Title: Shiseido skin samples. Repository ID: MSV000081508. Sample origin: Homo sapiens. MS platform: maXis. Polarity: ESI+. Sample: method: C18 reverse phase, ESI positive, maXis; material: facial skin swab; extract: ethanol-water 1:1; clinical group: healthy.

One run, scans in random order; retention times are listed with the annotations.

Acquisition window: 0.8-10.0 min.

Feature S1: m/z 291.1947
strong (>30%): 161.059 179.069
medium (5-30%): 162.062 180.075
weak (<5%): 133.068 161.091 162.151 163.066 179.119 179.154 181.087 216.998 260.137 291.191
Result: [M+H]+ of C18H26O3: Octinoxate, CCCCC(CC)COC(=O)C=Cc1ccc(OC)cc1. RT 7.2 min.
Candidates for C18H26O3 [M+H]+, with the chance of each: Octinoxate, CCCCC(CC)COC(=O)C=Cc1ccc(OC)cc1 (0.99); not listed (0.01)

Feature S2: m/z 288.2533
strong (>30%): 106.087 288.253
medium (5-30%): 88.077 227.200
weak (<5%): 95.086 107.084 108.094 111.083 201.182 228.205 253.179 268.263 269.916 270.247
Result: [M+H]+ of C16H33NO3: Lauryl diethanolamide, CCCCCCCCCCCC(=O)N(CCO)CCO, or an isomer much like it. RT 5.2 min.
Candidates for C16H33NO3 [M+H]+, with the chance of each: Lauryl diethanolamide, CCCCCCCCCCCC(=O)N(CCO)CCO (0.15); not listed (0.85)

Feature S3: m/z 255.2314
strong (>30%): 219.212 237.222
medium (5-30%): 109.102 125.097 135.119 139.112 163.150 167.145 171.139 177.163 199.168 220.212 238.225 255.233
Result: Composition C16H31O2+; not identified further. RT 7.2 min.

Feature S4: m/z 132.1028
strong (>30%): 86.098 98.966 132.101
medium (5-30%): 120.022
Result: Likely formula C6H13NO2 ([M+H]+, ion C6H14NO2+). RT 9.8 min.
Candidates for C6H13NO2 [M+H]+, with the chance of each: Isoleucine, CCC(C)C(N)C(=O)O (0.30); Leucine, CC(C)CC(N)C(=O)O (0.05); not listed (0.65)

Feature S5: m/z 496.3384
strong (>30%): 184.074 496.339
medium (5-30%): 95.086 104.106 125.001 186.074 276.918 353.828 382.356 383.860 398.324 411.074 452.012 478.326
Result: Lipid: LPC 16:0 (C24H50NO7P, [M+H]+). RT 5.9 min.
